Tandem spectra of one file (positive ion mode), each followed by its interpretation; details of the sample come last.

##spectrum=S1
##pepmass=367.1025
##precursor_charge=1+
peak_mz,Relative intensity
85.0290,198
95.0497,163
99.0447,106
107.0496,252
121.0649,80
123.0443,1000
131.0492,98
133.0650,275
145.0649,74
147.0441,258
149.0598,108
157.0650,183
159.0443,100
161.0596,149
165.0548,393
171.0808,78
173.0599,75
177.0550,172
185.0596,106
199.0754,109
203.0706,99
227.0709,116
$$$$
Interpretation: C17H19O9+; most likely C17H18O9 as [M+H]+. No structure assigned. (p = 0.81). Energy setting: 27.5.
Peaks: 85.0290: C4H5O2+ | 95.0497: C6H7O+ | 99.0447: C5H7O2+ | 107.0496: C7H7O+ | 121.0649: C8H9O+ | 123.0443: C7H7O2+ | 131.0492: C9H7O+ | 133.0650: C9H9O+ | 145.0649: C10H9O+ | 147.0441: C9H7O2+ | 149.0598: C9H9O2+ | 157.0650: C11H9O+ | 159.0443: C10H7O2+ | 161.0596: C10H9O2+ | 165.0548: C9H9O3+ | 171.0808: C12H11O+ | 173.0599: C11H9O2+ | 177.0550: C10H9O3+ | 185.0596: C12H9O2+ | 199.0754: C13H11O2+ | 203.0706: C12H11O3+ | 227.0709: C14H11O3+

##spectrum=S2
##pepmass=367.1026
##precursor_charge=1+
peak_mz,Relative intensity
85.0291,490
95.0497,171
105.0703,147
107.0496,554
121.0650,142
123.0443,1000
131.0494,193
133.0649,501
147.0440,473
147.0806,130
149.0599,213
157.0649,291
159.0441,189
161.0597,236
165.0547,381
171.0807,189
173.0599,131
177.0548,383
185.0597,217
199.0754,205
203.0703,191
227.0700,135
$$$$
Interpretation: C17H19O9+; most likely C17H18O9 as [M+H]+. No structure assigned. (p = 0.81). Energy setting: 27.5.
Peaks: 85.0291: C4H5O2+ | 95.0497: C6H7O+ | 105.0703: C8H9+ | 107.0496: C7H7O+ | 121.0650: C8H9O+ | 123.0443: C7H7O2+ | 131.0494: C9H7O+ | 133.0649: C9H9O+ | 147.0440: C9H7O2+ | 147.0806: C10H11O+ | 149.0599: C9H9O2+ | 157.0649: C11H9O+ | 159.0441: C10H7O2+ | 161.0597: C10H9O2+ | 165.0547: C9H9O3+ | 171.0807: C12H11O+ | 173.0599: C11H9O2+ | 177.0548: C10H9O3+ | 185.0597: C12H9O2+ | 199.0754: C13H11O2+ | 203.0703: C12H11O3+ | 227.0700: C14H11O3+

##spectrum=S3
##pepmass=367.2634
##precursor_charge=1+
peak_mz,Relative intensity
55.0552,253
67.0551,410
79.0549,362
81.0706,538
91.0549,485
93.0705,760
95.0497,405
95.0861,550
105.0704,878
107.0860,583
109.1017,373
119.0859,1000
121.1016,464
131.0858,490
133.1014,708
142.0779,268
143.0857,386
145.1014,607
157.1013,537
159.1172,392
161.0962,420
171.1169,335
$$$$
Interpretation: Ion formula C25H35O2+; adduct and structure open. (p = 0.99). Energy setting: 27.5.
Peaks: 55.0552: C4H7+ | 67.0551: C5H7+ | 79.0549: C6H7+ | 81.0706: C6H9+ | 91.0549: C7H7+ | 93.0705: C7H9+ | 95.0497: C6H7O+ | 95.0861: C7H11+ | 105.0704: C8H9+ | 107.0860: C8H11+ | 109.1017: C8H13+ | 119.0859: C9H11+ | 121.1016: C9H13+ | 131.0858: C10H11+ | 133.1014: C10H13+ | 142.0779: C11H10+• | 143.0857: C11H11+ | 145.1014: C11H13+ | 157.1013: C12H13+ | 159.1172: C12H15+ | 161.0962: C11H13O+ | 171.1169: C13H15+
Ranked candidates: CC(C=O)=CC=CC=C(C)C=CC=C(C)C=CC1C(C)=CC(O)CC1(C)C as [M+H]+ (0.19) | CC(C=O)=CC=CC=C(C)C=CC=C(C)C=CC1(O)C(C)(C)CCCC1(C)O as [M+H-H2O]+ (0.08) | not listed (0.73)

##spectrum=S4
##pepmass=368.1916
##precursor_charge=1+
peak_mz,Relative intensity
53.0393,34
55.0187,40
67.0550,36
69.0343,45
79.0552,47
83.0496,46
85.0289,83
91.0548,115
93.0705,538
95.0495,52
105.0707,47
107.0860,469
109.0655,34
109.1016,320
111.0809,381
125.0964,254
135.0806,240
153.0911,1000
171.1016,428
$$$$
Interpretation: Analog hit: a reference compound | CC1=C(COC2OC(CO)C(O)C(O)C2O)C(C(CO)C(=O)O)CC1 | [M+NH4]+ | delta -12.0000 | -C. Formula C15H26O9, [M+NH4]+. The scaffold is a hypothesis. Energy setting: 27.5.
Peaks: 55.0187: C3H3O+ | 67.0550: C5H7+ | 79.0552: C6H7+ | 83.0496: C5H7O+ | 91.0548: C7H7+ | 93.0705: C7H9+ | 95.0495: C6H7O+ | 105.0707: C8H9+ | 107.0860: C8H11+ | 109.1016: C8H13+ | 111.0809: C7H11O+ | 125.0964: C8H13O+ | 135.0806: C9H11O+ | 153.0911: C9H13O2+ | 171.1016: C9H15O3+

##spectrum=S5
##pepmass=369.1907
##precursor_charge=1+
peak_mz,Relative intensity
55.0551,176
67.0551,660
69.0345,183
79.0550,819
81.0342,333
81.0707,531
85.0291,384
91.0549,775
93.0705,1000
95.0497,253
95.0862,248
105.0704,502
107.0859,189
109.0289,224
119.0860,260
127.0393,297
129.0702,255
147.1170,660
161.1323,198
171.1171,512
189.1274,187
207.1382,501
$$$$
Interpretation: Ion formula C19H29O7+; adduct and structure open. (p = 0.97). Energy setting: 27.5.
Peaks: 55.0551: C4H7+ | 67.0551: C5H7+ | 69.0345: C4H5O+ | 79.0550: C6H7+ | 81.0342: C5H5O+ | 81.0707: C6H9+ | 85.0291: C4H5O2+ | 91.0549: C7H7+ | 93.0705: C7H9+ | 95.0497: C6H7O+ | 95.0862: C7H11+ | 105.0704: C8H9+ | 107.0859: C8H11+ | 109.0289: C6H5O2+ | 119.0860: C9H11+ | 127.0393: C6H7O3+ | 129.0702: C10H9+ | 147.1170: C11H15+ | 161.1323: C12H17+ | 171.1171: C13H15+ | 189.1274: C13H17O+ | 207.1382: C13H19O2+

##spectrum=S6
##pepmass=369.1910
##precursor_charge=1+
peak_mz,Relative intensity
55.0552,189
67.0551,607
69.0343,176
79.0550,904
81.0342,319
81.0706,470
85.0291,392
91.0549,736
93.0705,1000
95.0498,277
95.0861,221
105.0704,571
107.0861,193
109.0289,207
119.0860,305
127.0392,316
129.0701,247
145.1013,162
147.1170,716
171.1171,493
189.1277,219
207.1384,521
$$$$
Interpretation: Ion formula C19H29O7+; adduct and structure open. (p = 0.97). Energy setting: 27.5.
Peaks: 55.0552: C4H7+ | 67.0551: C5H7+ | 69.0343: C4H5O+ | 79.0550: C6H7+ | 81.0342: C5H5O+ | 81.0706: C6H9+ | 85.0291: C4H5O2+ | 91.0549: C7H7+ | 93.0705: C7H9+ | 95.0498: C6H7O+ | 95.0861: C7H11+ | 105.0704: C8H9+ | 107.0861: C8H11+ | 109.0289: C6H5O2+ | 119.0860: C9H11+ | 127.0392: C6H7O3+ | 129.0701: C10H9+ | 145.1013: C11H13+ | 147.1170: C11H15+ | 171.1171: C13H15+ | 189.1277: C13H17O+ | 207.1384: C13H19O2+

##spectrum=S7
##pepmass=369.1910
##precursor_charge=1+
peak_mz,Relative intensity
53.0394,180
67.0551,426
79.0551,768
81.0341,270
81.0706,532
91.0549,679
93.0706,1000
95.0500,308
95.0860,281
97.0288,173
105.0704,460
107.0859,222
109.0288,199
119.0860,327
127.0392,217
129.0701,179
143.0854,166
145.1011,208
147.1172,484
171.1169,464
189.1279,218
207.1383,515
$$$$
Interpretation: Ion formula C19H29O7+; adduct and structure open. (p = 0.97). Energy setting: 27.5.
Peaks: 53.0394: C4H5+ | 67.0551: C5H7+ | 79.0551: C6H7+ | 81.0341: C5H5O+ | 81.0706: C6H9+ | 91.0549: C7H7+ | 93.0706: C7H9+ | 95.0500: C6H7O+ | 95.0860: C7H11+ | 97.0288: C5H5O2+ | 105.0704: C8H9+ | 107.0859: C8H11+ | 109.0288: C6H5O2+ | 119.0860: C9H11+ | 127.0392: C6H7O3+ | 129.0701: C10H9+ | 143.0854: C11H11+ | 145.1011: C11H13+ | 147.1172: C11H15+ | 171.1169: C13H15+ | 189.1279: C13H17O+ | 207.1383: C13H19O2+

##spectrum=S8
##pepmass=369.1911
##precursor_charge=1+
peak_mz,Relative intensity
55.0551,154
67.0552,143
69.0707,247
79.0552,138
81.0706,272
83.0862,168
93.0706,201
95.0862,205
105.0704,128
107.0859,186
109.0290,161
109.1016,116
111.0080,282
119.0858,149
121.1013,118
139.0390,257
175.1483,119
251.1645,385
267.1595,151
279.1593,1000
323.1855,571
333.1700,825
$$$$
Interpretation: C19H29O7+; most likely C19H28O7 as [M+H]+. No structure assigned. (p = 0.84). Energy setting: 27.5.
Peaks: 55.0551: C4H7+ | 67.0552: C5H7+ | 69.0707: C5H9+ | 79.0552: C6H7+ | 81.0706: C6H9+ | 83.0862: C6H11+ | 93.0706: C7H9+ | 95.0862: C7H11+ | 105.0704: C8H9+ | 107.0859: C8H11+ | 109.0290: C6H5O2+ | 109.1016: C8H13+ | 111.0080: C5H3O3+ | 119.0858: C9H11+ | 121.1013: C9H13+ | 139.0390: C7H7O3+ | 175.1483: C13H19+ | 251.1645: C15H23O3+ | 267.1595: C15H23O4+ | 279.1593: C16H23O4+ (loss of C3H6O3) | 323.1855: C18H27O5+ (loss of CH2O2) | 333.1700: C19H25O5+ (loss of 2 H2O)

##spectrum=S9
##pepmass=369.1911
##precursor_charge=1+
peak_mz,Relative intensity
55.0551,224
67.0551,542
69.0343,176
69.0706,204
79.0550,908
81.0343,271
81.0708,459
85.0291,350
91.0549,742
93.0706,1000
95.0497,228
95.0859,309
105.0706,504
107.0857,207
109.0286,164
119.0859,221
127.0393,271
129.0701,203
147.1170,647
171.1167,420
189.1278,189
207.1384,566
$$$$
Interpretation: Ion formula C19H29O7+; adduct and structure open. (p = 0.97). Energy setting: 27.5.
Peaks: 55.0551: C4H7+ | 67.0551: C5H7+ | 69.0343: C4H5O+ | 69.0706: C5H9+ | 79.0550: C6H7+ | 81.0343: C5H5O+ | 81.0708: C6H9+ | 85.0291: C4H5O2+ | 91.0549: C7H7+ | 93.0706: C7H9+ | 95.0497: C6H7O+ | 95.0859: C7H11+ | 105.0706: C8H9+ | 107.0857: C8H11+ | 109.0286: C6H5O2+ | 119.0859: C9H11+ | 127.0393: C6H7O3+ | 129.0701: C10H9+ | 147.1170: C11H15+ | 171.1167: C13H15+ | 189.1278: C13H17O+ | 207.1384: C13H19O2+

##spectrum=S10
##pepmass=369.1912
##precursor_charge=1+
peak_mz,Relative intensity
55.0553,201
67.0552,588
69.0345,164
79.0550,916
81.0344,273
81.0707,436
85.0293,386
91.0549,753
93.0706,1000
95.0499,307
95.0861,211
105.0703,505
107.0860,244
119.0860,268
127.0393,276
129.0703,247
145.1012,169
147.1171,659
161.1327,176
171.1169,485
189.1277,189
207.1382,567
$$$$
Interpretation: Ion formula C19H29O7+; adduct and structure open. (p = 0.97). Energy setting: 27.5.
Peaks: 55.0553: C4H7+ | 67.0552: C5H7+ | 69.0345: C4H5O+ | 79.0550: C6H7+ | 81.0344: C5H5O+ | 81.0707: C6H9+ | 85.0293: C4H5O2+ | 91.0549: C7H7+ | 93.0706: C7H9+ | 95.0499: C6H7O+ | 95.0861: C7H11+ | 105.0703: C8H9+ | 107.0860: C8H11+ | 119.0860: C9H11+ | 127.0393: C6H7O3+ | 129.0703: C10H9+ | 145.1012: C11H13+ | 147.1171: C11H15+ | 161.1327: C12H17+ | 171.1169: C13H15+ | 189.1277: C13H17O+ | 207.1382: C13H19O2+

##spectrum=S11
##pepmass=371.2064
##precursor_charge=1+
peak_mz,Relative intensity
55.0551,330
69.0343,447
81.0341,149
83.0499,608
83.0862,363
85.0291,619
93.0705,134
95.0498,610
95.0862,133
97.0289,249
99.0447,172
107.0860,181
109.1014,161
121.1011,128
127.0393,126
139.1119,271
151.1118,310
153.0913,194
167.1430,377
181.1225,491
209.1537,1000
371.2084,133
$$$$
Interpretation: Ion formula C19H31O7+; adduct and structure open. (p = 0.99). Energy setting: 27.5.
Peaks: 55.0551: C4H7+ | 69.0343: C4H5O+ | 81.0341: C5H5O+ | 83.0499: C5H7O+ | 83.0862: C6H11+ | 85.0291: C4H5O2+ | 93.0705: C7H9+ | 95.0498: C6H7O+ | 95.0862: C7H11+ | 97.0289: C5H5O2+ | 99.0447: C5H7O2+ | 107.0860: C8H11+ | 109.1014: C8H13+ | 121.1011: C9H13+ | 127.0393: C6H7O3+ | 139.1119: C9H15O+ | 151.1118: C10H15O+ | 153.0913: C9H13O2+ | 167.1430: C11H19O+ | 181.1225: C11H17O2+ | 209.1537: C13H21O2+ | 371.2084: precursor

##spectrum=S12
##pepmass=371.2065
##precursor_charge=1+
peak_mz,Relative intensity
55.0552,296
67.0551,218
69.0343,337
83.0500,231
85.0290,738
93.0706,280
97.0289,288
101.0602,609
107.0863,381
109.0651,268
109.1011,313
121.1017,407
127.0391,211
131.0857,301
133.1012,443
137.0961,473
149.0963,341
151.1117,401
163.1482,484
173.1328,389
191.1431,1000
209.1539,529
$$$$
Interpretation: Ion formula C19H31O7+; adduct and structure open. (p = 1.00). Energy setting: 27.5.
Peaks: 55.0552: C4H7+ | 67.0551: C5H7+ | 69.0343: C4H5O+ | 83.0500: C5H7O+ | 85.0290: C4H5O2+ | 93.0706: C7H9+ | 97.0289: C5H5O2+ | 101.0602: C5H9O2+ | 107.0863: C8H11+ | 109.0651: C7H9O+ | 109.1011: C8H13+ | 121.1017: C9H13+ | 127.0391: C6H7O3+ | 131.0857: C10H11+ | 133.1012: C10H13+ | 137.0961: C9H13O+ | 149.0963: C10H13O+ | 151.1117: C10H15O+ | 163.1482: C12H19+ | 173.1328: C13H17+ | 191.1431: C13H19O+ | 209.1539: C13H21O2+

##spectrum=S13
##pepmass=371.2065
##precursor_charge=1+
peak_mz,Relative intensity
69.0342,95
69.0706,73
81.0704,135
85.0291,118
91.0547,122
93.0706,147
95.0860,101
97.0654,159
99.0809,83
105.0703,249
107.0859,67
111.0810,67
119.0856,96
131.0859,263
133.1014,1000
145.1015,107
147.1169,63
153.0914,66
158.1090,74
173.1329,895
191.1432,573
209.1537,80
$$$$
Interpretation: Ion formula C19H31O7+; adduct and structure open. Likely class: Prenol lipids. (p = 1.00). Energy setting: 27.5.
Peaks: 69.0342: C4H5O+ | 69.0706: C5H9+ | 81.0704: C6H9+ | 85.0291: C4H5O2+ | 91.0547: C7H7+ | 93.0706: C7H9+ | 95.0860: C7H11+ | 97.0654: C6H9O+ | 99.0809: C6H11O+ | 105.0703: C8H9+ | 107.0859: C8H11+ | 111.0810: C7H11O+ | 119.0856: C9H11+ | 131.0859: C10H11+ | 133.1014: C10H13+ | 145.1015: C11H13+ | 147.1169: C11H15+ | 153.0914: C9H13O2+ | 173.1329: C13H17+ | 191.1432: C13H19O+ | 209.1537: C13H21O2+

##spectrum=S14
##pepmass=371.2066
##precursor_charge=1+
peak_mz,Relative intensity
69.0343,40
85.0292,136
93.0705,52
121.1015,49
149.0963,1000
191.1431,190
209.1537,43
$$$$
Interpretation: Ion formula C19H31O7+; adduct and structure open. (p = 1.00). Energy setting: 27.5.
Peaks: 69.0343: C4H5O+ | 85.0292: C4H5O2+ | 93.0705: C7H9+ | 121.1015: C9H13+ | 149.0963: C10H13O+ | 191.1431: C13H19O+ | 209.1537: C13H21O2+

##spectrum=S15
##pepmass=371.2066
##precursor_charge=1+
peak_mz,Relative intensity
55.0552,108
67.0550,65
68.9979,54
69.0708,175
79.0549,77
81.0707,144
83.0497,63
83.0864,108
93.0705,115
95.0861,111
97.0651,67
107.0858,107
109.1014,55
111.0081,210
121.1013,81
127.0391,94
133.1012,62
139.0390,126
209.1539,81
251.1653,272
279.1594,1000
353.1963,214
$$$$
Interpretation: Ion formula C19H31O7+; adduct and structure open. (p = 0.99). Energy setting: 27.5.
Peaks: 55.0552: C4H7+ | 67.0550: C5H7+ | 68.9979: C3HO2+ | 69.0708: C5H9+ | 79.0549: C6H7+ | 81.0707: C6H9+ | 83.0497: C5H7O+ | 83.0864: C6H11+ | 93.0705: C7H9+ | 95.0861: C7H11+ | 97.0651: C6H9O+ | 107.0858: C8H11+ | 109.1014: C8H13+ | 111.0081: C5H3O3+ | 121.1013: C9H13+ | 127.0391: C6H7O3+ | 133.1012: C10H13+ | 139.0390: C7H7O3+ | 209.1539: C13H21O2+ | 251.1653: C15H23O3+ | 279.1594: C16H23O4+ (loss of C3H8O3) | 353.1963: C19H29O6+ (loss of H2O)

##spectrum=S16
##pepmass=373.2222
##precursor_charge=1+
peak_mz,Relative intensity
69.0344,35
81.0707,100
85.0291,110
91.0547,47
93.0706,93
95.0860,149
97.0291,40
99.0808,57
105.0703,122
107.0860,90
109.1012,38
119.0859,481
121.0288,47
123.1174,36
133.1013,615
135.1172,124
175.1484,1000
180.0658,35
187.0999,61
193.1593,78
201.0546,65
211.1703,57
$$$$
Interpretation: C19H33O7+; most likely C19H32O7 as [M+H]+. No structure assigned. (p = 0.89). Energy setting: 27.5.
Peaks: 81.0707: C6H9+ | 85.0291: C4H5O2+ | 91.0547: C7H7+ | 93.0706: C7H9+ | 95.0860: C7H11+ | 97.0291: C5H5O2+ | 99.0808: C6H11O+ | 105.0703: C8H9+ | 107.0860: C8H11+ | 119.0859: C9H11+ | 121.0288: C7H5O2+ | 133.1013: C10H13+ | 135.1172: C10H15+ | 175.1484: C13H19+ | 193.1593: C13H21O+ | 201.0546: C12H9O3+ | 211.1703: C13H23O2+

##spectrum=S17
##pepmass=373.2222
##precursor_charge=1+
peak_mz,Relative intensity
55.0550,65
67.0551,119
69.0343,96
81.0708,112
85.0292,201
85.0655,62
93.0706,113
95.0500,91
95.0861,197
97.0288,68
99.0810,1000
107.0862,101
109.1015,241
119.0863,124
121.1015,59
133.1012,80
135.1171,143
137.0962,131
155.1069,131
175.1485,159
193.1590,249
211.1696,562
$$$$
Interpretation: C19H33O7+; most likely C19H32O7 as [M+H]+. No structure assigned. (p = 0.83). Energy setting: 27.5.
Peaks: 55.0550: C4H7+ | 67.0551: C5H7+ | 69.0343: C4H5O+ | 81.0708: C6H9+ | 85.0292: C4H5O2+ | 85.0655: C5H9O+ | 93.0706: C7H9+ | 95.0500: C6H7O+ | 95.0861: C7H11+ | 97.0288: C5H5O2+ | 99.0810: C6H11O+ | 107.0862: C8H11+ | 109.1015: C8H13+ | 119.0863: C9H11+ | 121.1015: C9H13+ | 133.1012: C10H13+ | 135.1171: C10H15+ | 137.0962: C9H13O+ | 155.1069: C9H15O2+ | 175.1485: C13H19+ | 193.1590: C13H21O+ | 211.1696: C13H23O2+

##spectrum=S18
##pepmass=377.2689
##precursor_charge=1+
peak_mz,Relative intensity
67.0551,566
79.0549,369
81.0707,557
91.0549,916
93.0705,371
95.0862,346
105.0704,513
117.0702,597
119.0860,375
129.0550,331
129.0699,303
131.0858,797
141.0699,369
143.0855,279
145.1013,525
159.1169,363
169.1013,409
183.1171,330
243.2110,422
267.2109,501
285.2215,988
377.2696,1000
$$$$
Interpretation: Ion formula C23H37O4+; adduct and structure open. (p = 0.99). Energy setting: 27.5.
Peaks: 67.0551: C5H7+ | 79.0549: C6H7+ | 81.0707: C6H9+ | 91.0549: C7H7+ | 93.0705: C7H9+ | 95.0862: C7H11+ | 105.0704: C8H9+ | 117.0702: C9H9+ | 119.0860: C9H11+ | 129.0550: C6H9O3+ | 129.0699: C10H9+ | 131.0858: C10H11+ | 141.0699: C11H9+ | 143.0855: C11H11+ | 145.1013: C11H13+ | 159.1169: C12H15+ | 169.1013: C13H13+ | 183.1171: C14H15+ | 243.2110: C18H27+ | 267.2109: C20H27+ | 285.2215: C20H29O+ (loss of C3H8O3) | 377.2696: precursor

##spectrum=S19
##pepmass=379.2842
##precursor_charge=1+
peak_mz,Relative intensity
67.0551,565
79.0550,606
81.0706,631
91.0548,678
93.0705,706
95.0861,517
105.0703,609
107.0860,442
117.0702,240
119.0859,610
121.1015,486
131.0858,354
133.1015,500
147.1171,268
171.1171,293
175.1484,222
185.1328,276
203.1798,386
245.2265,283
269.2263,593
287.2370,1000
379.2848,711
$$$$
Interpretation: Ion formula C23H39O4+; adduct and structure open. (p = 1.00). Energy setting: 27.5.
Peaks: 67.0551: C5H7+ | 79.0550: C6H7+ | 81.0706: C6H9+ | 91.0548: C7H7+ | 93.0705: C7H9+ | 95.0861: C7H11+ | 105.0703: C8H9+ | 107.0860: C8H11+ | 117.0702: C9H9+ | 119.0859: C9H11+ | 121.1015: C9H13+ | 131.0858: C10H11+ | 133.1015: C10H13+ | 147.1171: C11H15+ | 171.1171: C13H15+ | 175.1484: C13H19+ | 185.1328: C14H17+ | 203.1798: C15H23+ | 245.2265: C18H29+ | 269.2263: C20H29+ | 287.2370: C20H31O+ (loss of C3H8O3) | 379.2848: precursor

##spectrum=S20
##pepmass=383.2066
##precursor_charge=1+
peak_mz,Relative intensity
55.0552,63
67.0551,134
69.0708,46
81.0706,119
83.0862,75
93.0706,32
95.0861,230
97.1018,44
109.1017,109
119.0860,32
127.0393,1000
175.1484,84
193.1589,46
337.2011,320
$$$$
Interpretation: C20H31O7+; most likely C20H30O7 as [M+H]+. No structure assigned. (p = 0.97). Energy setting: 27.5.
Peaks: 55.0552: C4H7+ | 67.0551: C5H7+ | 69.0708: C5H9+ | 81.0706: C6H9+ | 83.0862: C6H11+ | 95.0861: C7H11+ | 97.1018: C7H13+ | 109.1017: C8H13+ | 127.0393: C6H7O3+ | 175.1484: C13H19+ | 193.1589: C13H21O+ | 337.2011: C19H29O5+ (loss of CH2O2)
Ranked candidates for C20H30O7 [M+H]+: O=C(CCCCCCCCCCCC(O)C(=O)O)Cc1cc(O)cc(=O)o1 (in silico) (0.19) | not listed (0.81)

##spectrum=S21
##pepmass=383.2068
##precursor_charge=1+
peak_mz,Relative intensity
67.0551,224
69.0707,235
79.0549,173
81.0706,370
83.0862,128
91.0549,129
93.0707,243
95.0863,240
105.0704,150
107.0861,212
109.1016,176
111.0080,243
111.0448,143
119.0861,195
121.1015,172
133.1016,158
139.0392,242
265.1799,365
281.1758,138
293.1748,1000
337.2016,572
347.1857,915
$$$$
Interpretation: Tentative composition C20H31O7+. (p = 0.88). Energy setting: 27.5.
Peaks: 67.0551: C5H7+ | 69.0707: C5H9+ | 79.0549: C6H7+ | 81.0706: C6H9+ | 83.0862: C6H11+ | 91.0549: C7H7+ | 93.0707: C7H9+ | 95.0863: C7H11+ | 105.0704: C8H9+ | 107.0861: C8H11+ | 109.1016: C8H13+ | 111.0080: C5H3O3+ | 111.0448: C6H7O2+ | 119.0861: C9H11+ | 121.1015: C9H13+ | 133.1016: C10H13+ | 139.0392: C7H7O3+ | 265.1799: C16H25O3+ | 281.1758: C16H25O4+ | 293.1748: C17H25O4+ (loss of C3H6O3) | 337.2016: C19H29O5+ (loss of CH2O2) | 347.1857: C20H27O5+ (loss of 2 H2O)

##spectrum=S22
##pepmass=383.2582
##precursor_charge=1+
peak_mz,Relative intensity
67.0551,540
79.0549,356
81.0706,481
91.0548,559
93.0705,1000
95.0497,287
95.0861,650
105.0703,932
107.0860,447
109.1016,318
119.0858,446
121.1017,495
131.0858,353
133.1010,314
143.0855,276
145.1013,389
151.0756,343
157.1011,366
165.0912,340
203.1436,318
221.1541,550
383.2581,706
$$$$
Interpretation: C25H35O3+; most likely C25H34O3 as [M+H]+. No structure assigned. (p = 0.74). Energy setting: 27.5.
Peaks: 67.0551: C5H7+ | 79.0549: C6H7+ | 81.0706: C6H9+ | 91.0548: C7H7+ | 93.0705: C7H9+ | 95.0497: C6H7O+ | 95.0861: C7H11+ | 105.0703: C8H9+ | 107.0860: C8H11+ | 109.1016: C8H13+ | 119.0858: C9H11+ | 121.1017: C9H13+ | 131.0858: C10H11+ | 133.1010: C10H13+ | 143.0855: C11H11+ | 145.1013: C11H13+ | 151.0756: C9H11O2+ | 157.1011: C12H13+ | 165.0912: C10H13O2+ | 203.1436: C14H19O+ | 221.1541: C14H21O2+ | 383.2581: precursor
Ranked candidates for C25H34O3 [M+H]+: 5,6-epoxy-3-hydroxy-5,6-dihydro-12'-apo-beta-caroten-12'-al, CC(C=O)=CC=CC=C(C)C=CC=C(C)C=CC12OC1(C)CC(O)CC2(C)C (0.25) | CC(C=O)=CC=CC=C(C)C=CC=C(C)C=C=C1C(C)(C)CC(O)CC1(C)O (0.04) | CC(C=CC=C(C)C=CC1=C(C)C(=O)C(O)CC1(C)C)=CC=CC=C(C)CO (in silico) (0.03) | not listed (0.68)

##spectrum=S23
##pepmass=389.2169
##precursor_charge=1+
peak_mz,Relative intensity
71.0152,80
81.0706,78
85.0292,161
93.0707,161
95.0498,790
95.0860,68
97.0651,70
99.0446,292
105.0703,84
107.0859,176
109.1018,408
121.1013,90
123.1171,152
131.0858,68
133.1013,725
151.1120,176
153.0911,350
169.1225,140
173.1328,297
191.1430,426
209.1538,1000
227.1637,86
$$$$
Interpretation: C19H33O8+; most likely C19H32O8 as [M+H]+. No structure assigned. (p = 0.95). Energy setting: 27.5.
Peaks: 81.0706: C6H9+ | 85.0292: C4H5O2+ | 93.0707: C7H9+ | 95.0498: C6H7O+ | 95.0860: C7H11+ | 97.0651: C6H9O+ | 99.0446: C5H7O2+ | 105.0703: C8H9+ | 107.0859: C8H11+ | 109.1018: C8H13+ | 121.1013: C9H13+ | 123.1171: C9H15+ | 131.0858: C10H11+ | 133.1013: C10H13+ | 151.1120: C10H15O+ | 153.0911: C9H13O2+ | 169.1225: C10H17O2+ | 173.1328: C13H17+ | 191.1430: C13H19O+ | 209.1538: C13H21O2+

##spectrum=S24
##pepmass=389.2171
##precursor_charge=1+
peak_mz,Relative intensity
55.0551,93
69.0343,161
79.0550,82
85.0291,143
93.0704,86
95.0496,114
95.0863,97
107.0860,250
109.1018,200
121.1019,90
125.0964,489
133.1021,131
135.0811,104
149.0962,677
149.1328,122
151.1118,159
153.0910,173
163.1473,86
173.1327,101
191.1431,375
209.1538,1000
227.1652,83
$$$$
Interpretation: C19H33O8+; most likely C19H32O8 as [M+H]+. No structure assigned. Likely class: Fatty Acyls. (p = 0.94). Energy setting: 27.5.
Peaks: 55.0551: C4H7+ | 69.0343: C4H5O+ | 79.0550: C6H7+ | 85.0291: C4H5O2+ | 93.0704: C7H9+ | 95.0496: C6H7O+ | 95.0863: C7H11+ | 107.0860: C8H11+ | 109.1018: C8H13+ | 121.1019: C9H13+ | 125.0964: C8H13O+ | 133.1021: C10H13+ | 135.0811: C9H11O+ | 149.0962: C10H13O+ | 149.1328: C11H17+ | 151.1118: C10H15O+ | 153.0910: C9H13O2+ | 173.1327: C13H17+ | 191.1431: C13H19O+ | 209.1538: C13H21O2+ | 227.1652: C13H23O3+

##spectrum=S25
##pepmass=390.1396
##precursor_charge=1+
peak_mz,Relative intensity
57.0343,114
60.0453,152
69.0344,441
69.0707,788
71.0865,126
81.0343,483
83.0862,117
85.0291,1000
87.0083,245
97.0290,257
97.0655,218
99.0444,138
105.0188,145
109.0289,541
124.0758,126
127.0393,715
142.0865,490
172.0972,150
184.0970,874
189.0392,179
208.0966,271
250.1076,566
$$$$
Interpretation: C16H24NO10+; most likely C16H23NO10 as [M+H]+. No structure assigned. (p = 0.92). Energy setting: 27.5.
Peaks: 57.0343: C3H5O+ | 60.0453: C2H6NO+ | 69.0344: C4H5O+ | 69.0707: C5H9+ | 71.0865: C5H11+ | 81.0343: C5H5O+ | 83.0862: C6H11+ | 85.0291: C4H5O2+ | 87.0083: C3H3O3+ | 97.0290: C5H5O2+ | 97.0655: C6H9O+ | 99.0444: C5H7O2+ | 105.0188: C3H5O4+ | 109.0289: C6H5O2+ | 124.0758: C7H10NO+ | 127.0393: C6H7O3+ | 142.0865: C7H12NO2+ | 172.0972: C8H14NO3+ | 184.0970: C9H14NO3+ | 189.0392: C7H9O6+ | 208.0966: C11H14NO3+ | 250.1076: C13H16NO4+

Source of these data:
Organism listed for the study: Nephrolepis auriculata
MS platform: Q Exactive
Study: Reference metabolome of Nephrolepis auriculata, several tissues, redundant spectra removed
